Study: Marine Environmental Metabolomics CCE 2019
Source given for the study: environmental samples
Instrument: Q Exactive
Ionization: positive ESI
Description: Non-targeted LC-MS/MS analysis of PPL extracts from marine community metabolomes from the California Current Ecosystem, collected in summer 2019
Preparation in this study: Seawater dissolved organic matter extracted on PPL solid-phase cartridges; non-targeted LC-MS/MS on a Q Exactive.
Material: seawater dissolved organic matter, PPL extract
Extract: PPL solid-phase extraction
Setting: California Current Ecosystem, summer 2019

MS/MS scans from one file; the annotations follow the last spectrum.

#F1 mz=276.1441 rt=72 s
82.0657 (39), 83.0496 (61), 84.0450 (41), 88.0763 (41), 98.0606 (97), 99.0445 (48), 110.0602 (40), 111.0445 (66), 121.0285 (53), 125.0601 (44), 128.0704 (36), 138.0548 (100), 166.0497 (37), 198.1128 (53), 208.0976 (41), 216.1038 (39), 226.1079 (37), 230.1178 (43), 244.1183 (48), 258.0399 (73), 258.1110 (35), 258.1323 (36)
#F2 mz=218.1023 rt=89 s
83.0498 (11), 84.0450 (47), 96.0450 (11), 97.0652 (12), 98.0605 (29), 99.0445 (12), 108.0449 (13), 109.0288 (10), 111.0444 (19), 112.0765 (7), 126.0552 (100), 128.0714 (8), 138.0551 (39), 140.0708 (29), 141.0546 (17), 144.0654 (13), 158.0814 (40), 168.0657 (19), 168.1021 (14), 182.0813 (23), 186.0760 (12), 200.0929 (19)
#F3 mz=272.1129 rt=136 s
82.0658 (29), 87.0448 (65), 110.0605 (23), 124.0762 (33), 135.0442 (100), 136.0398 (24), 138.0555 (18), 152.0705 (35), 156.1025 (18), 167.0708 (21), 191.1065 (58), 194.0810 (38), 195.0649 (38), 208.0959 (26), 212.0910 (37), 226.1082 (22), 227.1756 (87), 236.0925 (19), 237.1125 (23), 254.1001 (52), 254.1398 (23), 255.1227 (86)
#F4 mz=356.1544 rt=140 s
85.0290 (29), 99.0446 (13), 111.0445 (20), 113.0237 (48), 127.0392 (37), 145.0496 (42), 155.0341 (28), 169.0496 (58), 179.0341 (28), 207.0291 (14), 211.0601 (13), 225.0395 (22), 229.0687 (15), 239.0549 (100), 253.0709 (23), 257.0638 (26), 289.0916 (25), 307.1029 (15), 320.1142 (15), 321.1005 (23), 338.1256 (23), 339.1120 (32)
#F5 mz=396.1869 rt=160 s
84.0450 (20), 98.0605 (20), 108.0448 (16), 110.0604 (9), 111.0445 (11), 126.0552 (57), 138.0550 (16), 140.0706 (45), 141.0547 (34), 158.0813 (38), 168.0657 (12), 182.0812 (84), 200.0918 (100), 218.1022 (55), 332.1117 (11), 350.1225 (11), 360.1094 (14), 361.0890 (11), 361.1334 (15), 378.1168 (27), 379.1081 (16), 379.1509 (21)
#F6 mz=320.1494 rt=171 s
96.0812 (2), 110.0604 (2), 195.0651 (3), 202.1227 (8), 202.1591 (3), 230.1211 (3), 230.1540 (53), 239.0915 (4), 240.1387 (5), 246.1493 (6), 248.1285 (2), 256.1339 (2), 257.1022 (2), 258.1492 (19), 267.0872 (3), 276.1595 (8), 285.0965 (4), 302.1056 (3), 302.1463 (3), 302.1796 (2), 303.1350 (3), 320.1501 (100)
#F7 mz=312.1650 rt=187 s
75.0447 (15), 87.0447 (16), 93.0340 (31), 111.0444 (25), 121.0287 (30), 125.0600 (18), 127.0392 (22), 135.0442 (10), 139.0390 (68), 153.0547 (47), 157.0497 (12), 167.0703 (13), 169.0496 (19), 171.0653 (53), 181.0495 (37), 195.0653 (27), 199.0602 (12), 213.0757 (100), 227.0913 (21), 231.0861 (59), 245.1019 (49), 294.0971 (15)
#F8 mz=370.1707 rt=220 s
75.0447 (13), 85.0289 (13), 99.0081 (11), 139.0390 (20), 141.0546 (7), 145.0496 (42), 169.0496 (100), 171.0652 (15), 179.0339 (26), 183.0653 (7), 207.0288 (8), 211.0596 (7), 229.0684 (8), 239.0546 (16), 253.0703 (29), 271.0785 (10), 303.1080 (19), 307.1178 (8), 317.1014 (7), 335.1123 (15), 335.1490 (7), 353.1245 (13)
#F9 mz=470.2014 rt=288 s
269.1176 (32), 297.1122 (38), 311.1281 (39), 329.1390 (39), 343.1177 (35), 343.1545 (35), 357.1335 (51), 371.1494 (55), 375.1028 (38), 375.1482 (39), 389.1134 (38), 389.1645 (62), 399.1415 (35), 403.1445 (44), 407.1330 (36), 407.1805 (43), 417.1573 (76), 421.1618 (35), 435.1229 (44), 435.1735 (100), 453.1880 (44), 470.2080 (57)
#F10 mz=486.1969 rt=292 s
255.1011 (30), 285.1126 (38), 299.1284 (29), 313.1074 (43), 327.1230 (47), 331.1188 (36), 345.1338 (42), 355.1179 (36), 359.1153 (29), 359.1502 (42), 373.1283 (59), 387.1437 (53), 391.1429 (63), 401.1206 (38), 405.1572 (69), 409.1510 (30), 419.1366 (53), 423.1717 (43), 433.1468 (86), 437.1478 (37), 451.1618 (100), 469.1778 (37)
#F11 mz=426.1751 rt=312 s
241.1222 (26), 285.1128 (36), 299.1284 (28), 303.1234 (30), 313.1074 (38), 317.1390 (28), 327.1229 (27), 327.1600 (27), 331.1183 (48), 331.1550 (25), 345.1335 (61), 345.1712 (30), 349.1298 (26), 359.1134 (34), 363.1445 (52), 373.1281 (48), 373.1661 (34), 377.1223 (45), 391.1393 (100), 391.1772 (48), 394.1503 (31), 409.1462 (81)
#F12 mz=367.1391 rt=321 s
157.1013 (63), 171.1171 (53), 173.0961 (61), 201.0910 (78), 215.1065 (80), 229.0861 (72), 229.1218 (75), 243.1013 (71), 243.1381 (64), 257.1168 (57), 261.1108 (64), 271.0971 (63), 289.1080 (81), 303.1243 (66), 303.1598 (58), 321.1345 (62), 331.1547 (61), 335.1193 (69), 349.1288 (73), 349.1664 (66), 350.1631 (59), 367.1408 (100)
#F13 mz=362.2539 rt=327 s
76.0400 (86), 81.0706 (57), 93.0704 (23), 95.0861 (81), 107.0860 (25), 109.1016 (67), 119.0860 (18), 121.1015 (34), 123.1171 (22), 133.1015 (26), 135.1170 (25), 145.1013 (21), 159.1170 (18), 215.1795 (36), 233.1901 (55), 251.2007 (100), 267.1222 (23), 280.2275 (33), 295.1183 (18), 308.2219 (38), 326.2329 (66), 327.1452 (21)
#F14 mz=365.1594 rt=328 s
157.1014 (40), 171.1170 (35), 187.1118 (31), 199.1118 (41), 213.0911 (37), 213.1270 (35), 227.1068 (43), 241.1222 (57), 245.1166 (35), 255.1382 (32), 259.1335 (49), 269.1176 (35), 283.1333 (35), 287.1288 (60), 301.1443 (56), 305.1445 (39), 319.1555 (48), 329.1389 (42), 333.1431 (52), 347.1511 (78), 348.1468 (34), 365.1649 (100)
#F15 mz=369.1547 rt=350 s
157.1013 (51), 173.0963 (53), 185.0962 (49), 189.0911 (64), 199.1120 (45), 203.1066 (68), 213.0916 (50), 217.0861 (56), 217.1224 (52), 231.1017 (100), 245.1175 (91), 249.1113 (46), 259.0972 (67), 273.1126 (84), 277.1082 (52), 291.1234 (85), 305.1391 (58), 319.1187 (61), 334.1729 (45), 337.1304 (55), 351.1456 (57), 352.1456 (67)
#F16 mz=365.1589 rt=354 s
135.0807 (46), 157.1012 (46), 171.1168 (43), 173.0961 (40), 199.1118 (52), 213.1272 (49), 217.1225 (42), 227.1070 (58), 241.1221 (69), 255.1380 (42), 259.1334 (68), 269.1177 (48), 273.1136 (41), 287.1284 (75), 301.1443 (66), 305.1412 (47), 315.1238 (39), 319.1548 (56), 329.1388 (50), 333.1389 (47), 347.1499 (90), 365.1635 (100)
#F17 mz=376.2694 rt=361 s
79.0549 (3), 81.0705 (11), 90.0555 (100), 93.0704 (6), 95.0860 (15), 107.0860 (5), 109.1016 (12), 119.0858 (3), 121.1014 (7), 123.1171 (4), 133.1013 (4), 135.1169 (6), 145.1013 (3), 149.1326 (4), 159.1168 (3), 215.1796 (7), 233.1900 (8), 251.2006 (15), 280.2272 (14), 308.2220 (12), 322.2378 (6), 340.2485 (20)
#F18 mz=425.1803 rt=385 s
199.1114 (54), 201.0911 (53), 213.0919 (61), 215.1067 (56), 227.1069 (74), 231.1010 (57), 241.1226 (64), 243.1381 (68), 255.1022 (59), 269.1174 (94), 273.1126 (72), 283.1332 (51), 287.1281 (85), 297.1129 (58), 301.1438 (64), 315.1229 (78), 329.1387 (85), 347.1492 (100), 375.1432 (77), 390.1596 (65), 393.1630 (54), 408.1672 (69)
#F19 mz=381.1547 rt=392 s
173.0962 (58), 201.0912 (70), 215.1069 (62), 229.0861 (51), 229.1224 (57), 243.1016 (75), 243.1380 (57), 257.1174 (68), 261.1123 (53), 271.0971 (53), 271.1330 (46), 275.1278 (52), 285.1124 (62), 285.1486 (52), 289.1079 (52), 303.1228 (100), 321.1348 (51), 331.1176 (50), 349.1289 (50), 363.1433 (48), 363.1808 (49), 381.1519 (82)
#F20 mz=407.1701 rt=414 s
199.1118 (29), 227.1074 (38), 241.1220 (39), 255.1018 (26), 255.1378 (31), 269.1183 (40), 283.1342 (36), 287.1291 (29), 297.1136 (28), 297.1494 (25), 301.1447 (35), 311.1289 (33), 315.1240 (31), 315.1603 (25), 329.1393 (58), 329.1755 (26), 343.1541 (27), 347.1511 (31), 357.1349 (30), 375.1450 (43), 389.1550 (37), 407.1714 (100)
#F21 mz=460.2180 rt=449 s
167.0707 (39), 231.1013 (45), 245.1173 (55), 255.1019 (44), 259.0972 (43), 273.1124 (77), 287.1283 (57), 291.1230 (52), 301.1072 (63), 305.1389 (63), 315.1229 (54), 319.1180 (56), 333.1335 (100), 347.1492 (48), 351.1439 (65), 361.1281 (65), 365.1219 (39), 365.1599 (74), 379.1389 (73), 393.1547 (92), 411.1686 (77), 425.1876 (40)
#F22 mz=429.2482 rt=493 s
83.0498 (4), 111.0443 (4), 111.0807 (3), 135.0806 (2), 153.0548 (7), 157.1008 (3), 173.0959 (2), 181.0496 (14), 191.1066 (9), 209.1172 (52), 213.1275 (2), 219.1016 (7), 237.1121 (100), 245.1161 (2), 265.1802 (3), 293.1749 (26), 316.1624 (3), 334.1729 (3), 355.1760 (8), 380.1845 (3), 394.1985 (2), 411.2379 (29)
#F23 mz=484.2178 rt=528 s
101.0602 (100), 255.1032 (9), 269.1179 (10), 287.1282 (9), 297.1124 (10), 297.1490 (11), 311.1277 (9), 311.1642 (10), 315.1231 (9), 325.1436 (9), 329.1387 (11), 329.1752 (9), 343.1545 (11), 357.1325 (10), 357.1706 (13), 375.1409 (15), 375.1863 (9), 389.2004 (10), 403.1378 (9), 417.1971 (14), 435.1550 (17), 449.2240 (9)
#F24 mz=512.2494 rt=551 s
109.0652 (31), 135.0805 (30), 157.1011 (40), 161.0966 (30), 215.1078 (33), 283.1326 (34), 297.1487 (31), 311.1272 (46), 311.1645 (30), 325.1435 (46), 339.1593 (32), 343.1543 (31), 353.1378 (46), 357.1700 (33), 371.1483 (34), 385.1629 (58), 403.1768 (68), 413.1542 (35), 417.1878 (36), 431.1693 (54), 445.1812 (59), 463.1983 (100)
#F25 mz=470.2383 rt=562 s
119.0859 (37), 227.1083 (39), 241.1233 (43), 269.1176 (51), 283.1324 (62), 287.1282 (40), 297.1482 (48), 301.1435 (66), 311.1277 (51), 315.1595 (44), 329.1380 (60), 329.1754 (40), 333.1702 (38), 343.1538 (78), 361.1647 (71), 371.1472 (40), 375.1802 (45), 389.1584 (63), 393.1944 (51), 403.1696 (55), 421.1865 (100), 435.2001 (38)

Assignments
F1 (276.1441): Main product ions: 138.0548 C7H8NO2+, 111.0445 C6H7O2+, 98.0606 C5H8NO+, 83.0496 C5H7O+. The ion is C12H22NO6+.
F2 (218.1023): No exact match. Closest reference: N-Acetyl-D-Mannosamine, CC(=O)NC(C=O)C(O)C(O)C(O)CO ([M+H-H2O]+ 204.0866), shifted by +14.0157 (+CH2). That gives C9H16NO5+. The link is tentative.
F3 (272.1129): The ion is C12H18NO6+.
F4 (356.1544): Likely formula C13H22O10 ([M+NH4]+, ion C13H26NO10+).
F5 (396.1869): Likely formula C16H29NO10 ([M+H]+, ion C16H30NO10+).
F6 (320.1494): Likely formula C17H21NO5 ([M+H]+, ion C17H22NO5+).
F7 (312.1650): Likely formula C12H22O8 ([M+NH4]+, ion C12H26NO8+).
F8 (370.1707): Assigned ions: 179.0339 C9H7O4+, 169.0496 C8H9O4+, 145.0496 C6H9O4+, 139.0390 C7H7O3+. Likely formula C14H24O10 ([M+NH4]+, ion C14H28NO10+).
F9 (470.2014): No confident match or formula.
F10 (486.1969): Unassigned.
F11 (426.1751): The ion is C20H28NO9+.
F12 (367.1391): The ion is C18H23O8+.
F13 (362.2539): Fragment formulas: 251.2007 C16H27O2+, 109.1016 C8H13+, 95.0861 C7H11+, 76.0400 C2H6NO2+. Likely formula C18H35NO6 ([M+H]+, ion C18H36NO6+).
Structure candidates for C18H35NO6 [M+H]+, most likely first: O=C(O)CNC(=O)CCCCCCCC(O)C(O)CCCCCCO (in silico), p=16% | not listed, p=84%
F14 (365.1594): No annotation.
F15 (369.1547): The ion is C18H25O8+.
F16 (365.1589): Unassigned.
F17 (376.2694): Likely formula C19H37NO6 ([M+H]+, ion C19H38NO6+). Class: Carboxylic acids and derivatives.
F18 (425.1803): The ion is C21H29O9+.
F19 (381.1547): No confident match or formula.
F20 (407.1701): The ion is C21H27O8+.
F21 (460.2180): Likely formula C21H30O10 ([M+NH4]+, ion C21H34NO10+).
F22 (429.2482): The ion is C22H37O8+.
F23 (484.2178): Not annotated.
F24 (512.2494): Peaks explained: 463.1983 C24H31O9+, 403.1768 C22H27O7+, 215.1078 C14H15O2+, 161.0966 C11H13O+, 157.1011 C12H13+, 109.0652 C7H9O+. Likely formula C25H34O10 ([M+NH4]+, ion C25H38NO10+).
F25 (470.2383): Likely formula C23H32O9 ([M+NH4]+, ion C23H36NO9+).
